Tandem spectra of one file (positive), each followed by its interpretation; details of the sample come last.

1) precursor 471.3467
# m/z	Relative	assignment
83.0496	18.8	C5H7O+
85.0653	64.3	C5H9O+
95.0494	20.9	C6H7O+
109.1013	18.4	C8H13+
113.0599	100.0	C6H9O2+
187.1479	22.8	C14H19+
201.1639	17.9	C15H21+
297.2575	36.4	C22H33+
453.3366	38.7	C30H45O3+ loss of H2O
471.3460	54.8	C30H47O4+ precursor
Call: Ion formula C30H47O4+; adduct and structure open. (p = 1.00). Observed at 5.3 min.

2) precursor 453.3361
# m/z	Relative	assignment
95.0495	19.5	C6H7O+
95.0859	16.1	C7H11+
107.0857	14.2	C8H11+
109.1013	15.9	C8H13+
139.0751	23.1	C8H11O2+
165.0908	21.5	C10H13O2+
187.1478	17.4	C14H19+
297.2571	30.3	C22H33+
435.3254	17.8	C30H43O2+ loss of H2O
453.3355	100.0	C30H45O3+ precursor
Call: Ion formula C30H45O3+; adduct and structure open. (p = 1.00). Observed at 5.3 min.

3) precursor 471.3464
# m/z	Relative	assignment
83.0497	18.5	C5H7O+
85.0652	70.7	C5H9O+
95.0496	18.9	C6H7O+
109.1013	20.9	C8H13+
113.0599	100.0	C6H9O2+
139.0753	19.4	C8H11O2+
187.1484	22.9	C14H19+
297.2576	29.1	C22H33+
453.3353	35.2	C30H45O3+ loss of H2O
471.3476	53.1	C30H47O4+ precursor
Call: Ion formula C30H47O4+; adduct and structure open. (p = 1.00). Observed at 5.3 min.

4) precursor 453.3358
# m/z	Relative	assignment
95.0495	22.4	C6H7O+
95.0858	18.8	C7H11+
109.1014	17.0	C8H13+
139.0752	21.7
147.1166	13.0	C11H15+
165.0908	23.4
187.1479	20.7	C14H19+
297.2571	32.5	C22H33+
435.3251	20.9
453.3356	100.0	C30H45O3+ precursor
Call: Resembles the [M+H-H2O]+ spectrum of Trametenolic acid (CC(C)=CCCC(C(=O)O)C1CCC2(C)C3=C(CCC12C)C1(C)CCC(O)C(C)(C)C1CC3, m/z 439.3571); the precursor differs by +O -H2. Ion formula C30H45O3+. The link is tentative. May be an in-source fragment of scan 1. Observed at 5.3 min.

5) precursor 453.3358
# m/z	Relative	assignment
95.0495	23.2	C6H7O+
95.0858	18.4	C7H11+
109.1013	18.7	C8H13+
139.0753	21.4	C8H11O2+
165.0908	19.6	C10H13O2+
187.1481	17.2	C14H19+
201.1635	13.8	C15H21+
297.2571	35.4	C22H33+
435.3247	19.3	C30H43O2+ loss of H2O
453.3358	100.0	C30H45O3+ precursor
Call: Ion formula C30H45O3+; adduct and structure open. (p = 1.00). Observed at 5.3 min.

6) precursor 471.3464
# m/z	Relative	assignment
99.0808	46.7	C6H11O+
113.0597	56.2	C6H9O2+
157.0859	96.6	C8H13O3+
173.1325	42.7	C13H17+
187.1483	45.5	C14H19+
297.2570	100.0	C22H33+
313.2520	45.0	C22H33O+
435.3242	46.3	C30H43O2+ loss of 2 H2O
453.3363	53.3	C30H45O3+ loss of H2O
471.3464	64.5	C30H47O4+ precursor
Call: Ion formula C30H47O4+; adduct and structure open. (p = 1.00). Observed at 5.3 min.

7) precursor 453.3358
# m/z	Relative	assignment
95.0859	27.8	C7H11+
109.1013	26.8	C8H13+
173.1323	32.2	C13H17+
187.1479	42.1	C14H19+
201.1635	29.1	C15H21+
295.2416	42.6	C22H31+
297.2572	38.6	C22H33+
313.2513	41.1
435.3252	70.1	C30H43O2+ loss of H2O
453.3358	100.0	C30H45O3+ precursor
Call: Ion formula C30H45O3+; adduct and structure open. (p = 1.00). Observed at 5.3 min.

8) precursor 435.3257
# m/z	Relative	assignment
81.0703	6.7	C6H9+
95.0858	10.6	C7H11+
109.1013	8.5	C8H13+
159.1167	8.4	C12H15+
173.1326	8.3	C13H17+
175.1480	7.9	C13H19+
187.1480	24.1	C14H19+
201.1636	12.4	C15H21+
295.2419	17.6	C22H31+
435.3252	100.0	C30H43O2+ precursor
Call: Ion formula C30H43O2+; adduct and structure open. (p = 1.00). Observed at 5.4 min.

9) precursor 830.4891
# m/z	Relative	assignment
85.0288	97.2	C4H5O2+
127.0388	44.9	C6H7O3+
145.0494	100.0	C6H9O4+
163.0602	41.4	C6H11O5+
187.1479	48.7	C14H19+
191.1792	35.8	C14H23+
203.1790	36.7	C15H23+
297.2574	91.7	C22H33+
435.3253	93.9	C30H43O2+
453.3366	58.2	C30H45O3+
Call: C42H72NO15+; most likely C42H68O15 as [M+NH4]+. No structure assigned. (p = 0.98). Observed at 5.4 min.

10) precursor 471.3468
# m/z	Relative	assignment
69.0705	32.3	C5H9+
97.0653	23.5	C6H9O+
109.1015	16.5	C8H13+
113.0599	18.8	C6H9O2+
139.0749	32.7	C8H11O2+
157.0858	68.7	C8H13O3+
175.1476	23.2	C13H19+
187.1489	21.1	C14H19+
297.2574	51.4	C22H33+
471.3466	100.0	C30H47O4+ precursor
Call: Ion formula C30H47O4+; adduct and structure open. (p = 1.00). Observed at 5.4 min.

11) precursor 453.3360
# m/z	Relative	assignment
95.0858	19.5	C7H11+
107.0858	16.9	C8H11+
109.1014	21.2	C8H13+
139.0752	20.1
173.1322	15.5	C13H17+
187.1480	22.5	C14H19+
295.2418	19.6
297.2569	37.1	C22H33+
435.3256	29.9
453.3355	100.0	C30H45O3+ precursor
Call: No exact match. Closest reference: Trametenolic acid, CC(C)=CCCC(C(=O)O)C1CCC2(C)C3=C(CCC12C)C1(C)CCC(O)C(C)(C)C1CC3 ([M+H-H2O]+ 439.3571), shifted by +13.9793 (+O -H2). That gives C30H45O3+. Treat the relationship as a lead only. May be an in-source fragment of scan 6. Observed at 5.4 min.

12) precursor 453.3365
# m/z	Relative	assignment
95.0493	19.5	C6H7O+
95.0858	16.9	C7H11+
109.1014	20.8	C8H13+
121.1011	16.4	C9H13+
139.0752	19.8
187.1477	18.3	C14H19+
189.1636	16.0	C14H21+
297.2566	32.8	C22H33+
435.3258	23.6
453.3355	100.0	C30H45O3+ precursor
Call: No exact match. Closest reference: Trametenolic acid, CC(C)=CCCC(C(=O)O)C1CCC2(C)C3=C(CCC12C)C1(C)CCC(O)C(C)(C)C1CC3 ([M+H-H2O]+ 439.3571), shifted by +13.9793 (+O -H2). That gives C30H45O3+. The link is tentative. Possibly an in-source product of scan 6. Observed at 5.4 min.

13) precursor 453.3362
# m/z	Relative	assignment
95.0494	19.0	C6H7O+
95.0858	18.0	C7H11+
109.1013	15.2	C8H13+
121.1014	13.9	C9H13+
139.0752	18.4
165.0910	14.9
187.1477	16.8	C14H19+
297.2574	28.1	C22H33+
435.3245	20.4
453.3358	100.0	C30H45O3+ precursor
Call: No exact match. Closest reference: Trametenolic acid, CC(C)=CCCC(C(=O)O)C1CCC2(C)C3=C(CCC12C)C1(C)CCC(O)C(C)(C)C1CC3 ([M+H-H2O]+ 439.3571), shifted by +13.9793 (+O -H2). Ion formula C30H45O3+. The link is tentative. May be an in-source fragment of scan 9. Observed at 5.4 min.

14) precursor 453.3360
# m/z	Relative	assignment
95.0494	17.5	C6H7O+
95.0858	13.3	C7H11+
107.0857	11.1	C8H11+
109.1013	13.5	C8H13+
139.0752	16.9	C8H11O2+
165.0908	19.4	C10H13O2+
187.1478	12.2	C14H19+
297.2573	23.7	C22H33+
435.3249	17.0	C30H43O2+ loss of H2O
453.3357	100.0	C30H45O3+ precursor
Call: Ion formula C30H45O3+; adduct and structure open. (p = 1.00). Observed at 5.4 min.

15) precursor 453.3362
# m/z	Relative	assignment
95.0495	23.4	C6H7O+
95.0858	16.3	C7H11+
107.0856	17.9	C8H11+
109.1015	18.3	C8H13+
139.0753	16.8
187.1481	21.4	C14H19+
189.1635	17.6	C14H21+
297.2569	35.0	C22H33+
435.3253	31.8
453.3355	100.0	C30H45O3+ precursor
Call: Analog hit: Trametenolic acid | CC(C)=CCCC(C(=O)O)C1CCC2(C)C3=C(CCC12C)C1(C)CCC(O)C(C)(C)C1CC3 | [M+H-H2O]+ | delta +13.9793 | +O -H2. That gives C30H45O3+. Treat the relationship as a lead only. Observed at 5.5 min.

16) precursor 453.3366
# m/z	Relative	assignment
95.0495	18.0	C6H7O+
95.0858	14.9	C7H11+
109.1014	14.3	C8H13+
121.1010	16.3	C9H13+
139.0749	21.0	C8H11O2+
165.0910	20.9	C10H13O2+
189.1638	14.3	C14H21+
297.2579	28.6	C22H33+
435.3253	17.7	C30H43O2+ loss of H2O
453.3358	100.0	C30H45O3+ precursor
Call: Ion formula C30H45O3+; adduct and structure open. (p = 1.00). Observed at 5.5 min.

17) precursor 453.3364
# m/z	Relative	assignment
95.0494	15.0	C6H7O+
95.0859	23.9	C7H11+
139.0749	23.5	C8H11O2+
165.0911	24.4	C10H13O2+
173.1327	16.6	C13H17+
175.1483	16.3	C13H19+
187.1480	21.7	C14H19+
297.2574	32.8	C22H33+
435.3286	27.0	C30H43O2+ loss of H2O
453.3366	100.0	C30H45O3+ precursor
Call: Ion formula C30H45O3+; adduct and structure open. (p = 1.00). Observed at 5.5 min.

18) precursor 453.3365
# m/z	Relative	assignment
69.0704	21.0	C5H9+
95.0859	16.3	C7H11+
109.1015	19.4	C8H13+
139.0755	22.1
173.1318	15.7	C13H17+
201.1632	14.4	C15H21+
295.2405	15.9
313.2519	19.4	C22H33O+
435.3254	31.5	C30H43O2+ loss of H2O
453.3353	100.0	C30H45O3+ precursor
Call: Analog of Dehydroeburicoic acid (C=C(CCC(C(=O)O)C1CCC2(C)C3=CCC4C(C)(CCC(O)C4(C)C)C3=CCC12C)C(C)C); mass difference -16.0313, -CH4. Formula C30H44O3, [M+H]+. The scaffold is a hypothesis. Observed at 5.6 min.

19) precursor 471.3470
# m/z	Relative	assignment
69.0705	57.2	C5H9+
81.0703	12.8	C6H9+
97.0652	23.3	C6H9O+
107.0860	14.9	C8H11+
141.0909	70.3	C8H13O2+
157.0857	17.3	C8H13O3+
295.2430	17.5	C22H31+
297.2571	14.2	C22H33+
453.3356	20.1	C30H45O3+ loss of H2O
471.3464	100.0	C30H47O4+ precursor
Call: Ion formula C30H47O4+; adduct and structure open. (p = 1.00). Observed at 5.6 min.

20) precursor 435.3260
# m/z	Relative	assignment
81.0704	8.9	C6H9+
95.0859	12.8	C7H11+
159.1169	9.9	C12H15+
173.1321	8.8	C13H17+
175.1477	8.7	C13H19+
187.1478	24.8	C14H19+
201.1636	13.8	C15H21+
295.2415	23.9	C22H31+
417.3141	9.7	C30H41O+ loss of H2O
435.3251	100.0	C30H43O2+ precursor
Call: Ion formula C30H43O2+; adduct and structure open. (p = 1.00). Observed at 5.6 min.

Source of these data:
Organism or sample type: Alpinia officinarum
Mass spectrometer: Orbitrap Fusion
Run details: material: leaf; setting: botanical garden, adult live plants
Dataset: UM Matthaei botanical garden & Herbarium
